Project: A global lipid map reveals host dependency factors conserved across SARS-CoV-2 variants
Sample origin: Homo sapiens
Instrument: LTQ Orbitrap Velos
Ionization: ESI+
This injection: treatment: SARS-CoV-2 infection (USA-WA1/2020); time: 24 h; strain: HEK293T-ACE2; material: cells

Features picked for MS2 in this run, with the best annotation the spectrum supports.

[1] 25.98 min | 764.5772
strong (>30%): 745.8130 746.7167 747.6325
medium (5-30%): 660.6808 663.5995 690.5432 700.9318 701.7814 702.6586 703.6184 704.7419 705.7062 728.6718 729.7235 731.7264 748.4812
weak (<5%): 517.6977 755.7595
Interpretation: Unknown.

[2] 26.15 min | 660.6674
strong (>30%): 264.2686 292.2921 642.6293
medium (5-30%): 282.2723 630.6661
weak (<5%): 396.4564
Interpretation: ceramide; Cer 18:1;O2/26:0; C44H87NO3; [M+H-H2O]+. Double-bond positions are not determined.
Assigned peaks: m/z 396.4564 C27H58N+; m/z 264.2686 C18H34N+

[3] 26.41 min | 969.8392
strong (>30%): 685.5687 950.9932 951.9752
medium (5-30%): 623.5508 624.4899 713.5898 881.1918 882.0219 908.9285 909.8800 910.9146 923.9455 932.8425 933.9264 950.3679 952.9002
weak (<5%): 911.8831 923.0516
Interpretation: No annotation.

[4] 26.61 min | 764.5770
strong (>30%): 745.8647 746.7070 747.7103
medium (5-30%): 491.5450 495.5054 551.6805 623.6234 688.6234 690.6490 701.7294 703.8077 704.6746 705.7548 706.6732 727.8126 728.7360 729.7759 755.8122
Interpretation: Unknown.

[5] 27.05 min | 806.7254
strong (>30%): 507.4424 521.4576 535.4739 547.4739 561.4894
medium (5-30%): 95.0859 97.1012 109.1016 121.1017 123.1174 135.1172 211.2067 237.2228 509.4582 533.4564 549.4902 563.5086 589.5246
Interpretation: triacylglycerol; TG 47:2; C50H92O6; [M+NH4]+. Sum composition; the individual chains are not resolved.
Assigned peaks: m/z 561.4894 C36H65O4+; m/z 549.4902 C35H65O4+; m/z 547.4739 C35H63O4+; m/z 535.4739 C34H63O4+; m/z 533.4564 C34H61O4+; m/z 521.4576 C33H61O4+; m/z 509.4582 C32H61O4+; m/z 507.4424 C32H59O4+; m/z 237.2228 C16H29O+; m/z 211.2067 C14H27O+; m/z 135.1172 C10H15+; m/z 123.1174 C9H15+; m/z 121.1017 C9H13+; m/z 109.1016 C8H13+; m/z 97.1012 C7H13+; m/z 95.0859 C7H11+

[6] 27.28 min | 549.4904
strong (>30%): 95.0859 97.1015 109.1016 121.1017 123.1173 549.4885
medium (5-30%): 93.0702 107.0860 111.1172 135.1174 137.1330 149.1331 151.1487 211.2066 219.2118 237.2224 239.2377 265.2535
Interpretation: Ion C35H65O4+, likely [M+H-H2O]+ of C35H66O5; structure open. Class: Glycerolipids. Confidence 0.92.
Assigned peaks: m/z 549.4885 C35H65O4+ (precursor); m/z 265.2535 C18H33O+; m/z 239.2377 C16H31O+; m/z 237.2224 C16H29O+; m/z 219.2118 C16H27+; m/z 211.2066 C14H27O+; m/z 151.1487 C11H19+; m/z 149.1331 C11H17+; m/z 137.1330 C10H17+; m/z 135.1174 C10H15+; m/z 123.1173 C9H15+; m/z 121.1017 C9H13+; m/z 111.1172 C8H15+; m/z 109.1016 C8H13+; m/z 107.0860 C8H11+; m/z 97.1015 C7H13+; m/z 95.0859 C7H11+; m/z 93.0702 C7H9+

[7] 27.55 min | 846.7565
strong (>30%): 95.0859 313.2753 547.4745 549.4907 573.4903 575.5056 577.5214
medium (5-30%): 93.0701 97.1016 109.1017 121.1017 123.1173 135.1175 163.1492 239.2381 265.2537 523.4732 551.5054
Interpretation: [M+NH4]+ of TG 50:3, C53H96O6 (rule-based lipid annotation).
Assigned peaks: m/z 577.5214 C37H69O4+; m/z 575.5056 C37H67O4+; m/z 573.4903 C37H65O4+; m/z 551.5054 C35H67O4+; m/z 549.4907 C35H65O4+; m/z 547.4745 C35H63O4+; m/z 523.4732 C33H63O4+; m/z 313.2753 C19H37O3+; m/z 265.2537 C18H33O+; m/z 239.2381 C16H31O+; m/z 163.1492 C12H19+; m/z 135.1175 C10H15+; m/z 123.1173 C9H15+; m/z 121.1017 C9H13+; m/z 109.1017 C8H13+; m/z 97.1016 C7H13+; m/z 95.0859 C7H11+; m/z 93.0701 C7H9+

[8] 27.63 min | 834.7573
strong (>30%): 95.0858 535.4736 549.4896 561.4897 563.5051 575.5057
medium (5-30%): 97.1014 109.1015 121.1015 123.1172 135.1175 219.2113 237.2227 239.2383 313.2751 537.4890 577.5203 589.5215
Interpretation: Level 3: TG 49:2 | C52H96O6 | [M+NH4]+.
Assigned peaks: m/z 589.5215 C38H69O4+; m/z 577.5203 C37H69O4+; m/z 575.5057 C37H67O4+; m/z 563.5051 C36H67O4+; m/z 561.4897 C36H65O4+; m/z 549.4896 C35H65O4+; m/z 537.4890 C34H65O4+; m/z 535.4736 C34H63O4+; m/z 313.2751 C19H37O3+; m/z 239.2383 C16H31O+; m/z 237.2227 C16H29O+; m/z 219.2113 C16H27+; m/z 135.1175 C10H15+; m/z 123.1172 C9H15+; m/z 121.1015 C9H13+; m/z 109.1015 C8H13+; m/z 97.1014 C7H13+; m/z 95.0858 C7H11+

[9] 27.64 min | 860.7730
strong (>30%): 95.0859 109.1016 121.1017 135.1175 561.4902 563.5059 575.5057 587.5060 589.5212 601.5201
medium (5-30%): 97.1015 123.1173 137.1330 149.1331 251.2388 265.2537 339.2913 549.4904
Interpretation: triacylglycerol; TG 51:3; C54H98O6; [M+NH4]+.
Assigned peaks: m/z 601.5201 C39H69O4+; m/z 589.5212 C38H69O4+; m/z 587.5060 C38H67O4+; m/z 575.5057 C37H67O4+; m/z 563.5059 C36H67O4+; m/z 561.4902 C36H65O4+; m/z 549.4904 C35H65O4+; m/z 339.2913 C21H39O3+; m/z 265.2537 C18H33O+; m/z 251.2388 C17H31O+; m/z 149.1331 C11H17+; m/z 137.1330 C10H17+; m/z 135.1175 C10H15+; m/z 123.1173 C9H15+; m/z 121.1017 C9H13+; m/z 109.1016 C8H13+; m/z 97.1015 C7H13+; m/z 95.0859 C7H11+

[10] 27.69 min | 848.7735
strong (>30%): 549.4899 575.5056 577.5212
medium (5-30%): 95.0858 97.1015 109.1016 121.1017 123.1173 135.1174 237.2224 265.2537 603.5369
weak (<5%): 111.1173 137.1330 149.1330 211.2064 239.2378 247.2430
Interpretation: [M+NH4]+ of TG 50:2, C53H98O6 (rule-based lipid annotation).
Assigned peaks: m/z 603.5369 C39H71O4+; m/z 577.5212 C37H69O4+; m/z 575.5056 C37H67O4+; m/z 549.4899 C35H65O4+; m/z 265.2537 C18H33O+; m/z 247.2430 C18H31+; m/z 239.2378 C16H31O+; m/z 237.2224 C16H29O+; m/z 211.2064 C14H27O+; m/z 135.1174 C10H15+; m/z 123.1173 C9H15+; m/z 121.1017 C9H13+; m/z 111.1173 C8H15+; m/z 109.1016 C8H13+; m/z 97.1015 C7H13+; m/z 95.0858 C7H11+

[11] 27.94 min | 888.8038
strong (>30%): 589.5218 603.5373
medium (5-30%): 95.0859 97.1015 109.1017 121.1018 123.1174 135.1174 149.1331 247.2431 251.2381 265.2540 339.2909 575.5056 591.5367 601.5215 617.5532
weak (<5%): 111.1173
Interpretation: Level 3: TG 53:3 | C56H102O6 | [M+NH4]+.
Assigned peaks: m/z 617.5532 C40H73O4+; m/z 603.5373 C39H71O4+; m/z 601.5215 C39H69O4+; m/z 591.5367 C38H71O4+; m/z 589.5218 C38H69O4+; m/z 575.5056 C37H67O4+; m/z 339.2909 C21H39O3+; m/z 265.2540 C18H33O+; m/z 251.2381 C17H31O+; m/z 247.2431 C18H31+; m/z 149.1331 C11H17+; m/z 135.1174 C10H15+; m/z 123.1174 C9H15+; m/z 121.1018 C9H13+; m/z 111.1173 C8H15+; m/z 109.1017 C8H13+; m/z 97.1015 C7H13+; m/z 95.0859 C7H11+

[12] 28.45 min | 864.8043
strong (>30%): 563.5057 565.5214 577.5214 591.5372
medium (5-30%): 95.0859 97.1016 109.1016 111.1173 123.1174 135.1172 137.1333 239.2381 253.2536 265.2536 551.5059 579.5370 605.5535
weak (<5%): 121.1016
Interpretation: triacylglycerol; TG 51:1; C54H102O6; [M+NH4]+. Sum composition; the individual chains are not resolved.
Assigned peaks: m/z 605.5535 C39H73O4+; m/z 591.5372 C38H71O4+; m/z 579.5370 C37H71O4+; m/z 577.5214 C37H69O4+; m/z 565.5214 C36H69O4+; m/z 563.5057 C36H67O4+; m/z 551.5059 C35H67O4+; m/z 265.2536 C18H33O+; m/z 253.2536 C17H33O+; m/z 239.2381 C16H31O+; m/z 137.1333 C10H17+; m/z 135.1172 C10H15+; m/z 123.1174 C9H15+; m/z 121.1016 C9H13+; m/z 111.1173 C8H15+; m/z 109.1016 C8H13+; m/z 97.1016 C7H13+; m/z 95.0859 C7H11+

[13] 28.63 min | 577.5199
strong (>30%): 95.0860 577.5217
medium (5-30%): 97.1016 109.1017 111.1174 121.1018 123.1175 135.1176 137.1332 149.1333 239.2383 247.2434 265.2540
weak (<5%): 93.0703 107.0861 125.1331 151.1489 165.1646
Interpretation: Composition C37H69O4+; not identified further. Class: Glycerolipids. Confidence 1.00.
Assigned peaks: m/z 577.5217 C37H69O4+ (precursor); m/z 265.2540 C18H33O+; m/z 247.2434 C18H31+; m/z 239.2383 C16H31O+; m/z 165.1646 C12H21+; m/z 151.1489 C11H19+; m/z 149.1333 C11H17+; m/z 137.1332 C10H17+; m/z 135.1176 C10H15+; m/z 125.1331 C9H17+; m/z 123.1175 C9H15+; m/z 121.1018 C9H13+; m/z 111.1174 C8H15+; m/z 109.1017 C8H13+; m/z 107.0861 C8H11+; m/z 97.1016 C7H13+; m/z 95.0860 C7H11+; m/z 93.0703 C7H9+

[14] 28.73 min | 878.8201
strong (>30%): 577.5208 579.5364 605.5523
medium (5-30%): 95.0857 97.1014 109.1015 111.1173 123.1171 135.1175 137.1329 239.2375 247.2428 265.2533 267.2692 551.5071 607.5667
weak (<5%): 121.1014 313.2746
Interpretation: Lipid: TG 52:1 (C55H104O6, [M+NH4]+).
Assigned peaks: m/z 607.5667 C39H75O4+; m/z 605.5523 C39H73O4+; m/z 579.5364 C37H71O4+; m/z 577.5208 C37H69O4+; m/z 551.5071 C35H67O4+; m/z 313.2746 C19H37O3+; m/z 267.2692 C18H35O+; m/z 265.2533 C18H33O+; m/z 247.2428 C18H31+; m/z 239.2375 C16H31O+; m/z 137.1329 C10H17+; m/z 135.1175 C10H15+; m/z 123.1171 C9H15+; m/z 121.1014 C9H13+; m/z 111.1173 C8H15+; m/z 109.1015 C8H13+; m/z 97.1014 C7H13+; m/z 95.0857 C7H11+

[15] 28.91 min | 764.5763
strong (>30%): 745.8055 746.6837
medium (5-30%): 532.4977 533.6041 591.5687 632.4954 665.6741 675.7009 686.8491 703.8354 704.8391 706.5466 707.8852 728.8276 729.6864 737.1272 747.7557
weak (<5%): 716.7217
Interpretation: No confident match or formula.

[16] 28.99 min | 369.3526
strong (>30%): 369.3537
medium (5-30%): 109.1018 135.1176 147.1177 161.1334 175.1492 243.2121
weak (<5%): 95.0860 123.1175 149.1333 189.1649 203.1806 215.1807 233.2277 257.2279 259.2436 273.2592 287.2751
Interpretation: Composition C27H45+; not identified further. Class: Steroids and steroid derivatives. Confidence 1.00.
Assigned peaks: m/z 369.3537 C27H45+ (precursor); m/z 287.2751 C21H35+ (C6H10 lost); m/z 273.2592 C20H33+ (C7H12 lost); m/z 259.2436 C19H31+ (C8H14 lost); m/z 257.2279 C19H29+ (C8H16 lost); m/z 243.2121 C18H27+ (C9H18 lost); m/z 233.2277 C17H29+ (C10H16 lost); m/z 215.1807 C16H23+ (C11H22 lost); m/z 203.1806 C15H23+ (C12H22 lost); m/z 189.1649 C14H21+ (C13H24 lost); m/z 175.1492 C13H19+ (C14H26 lost); m/z 161.1334 C12H17+; m/z 149.1333 C11H17+; m/z 147.1177 C11H15+; m/z 135.1176 C10H15+; m/z 123.1175 C9H15+; m/z 109.1018 C8H13+; m/z 95.0860 C7H11+
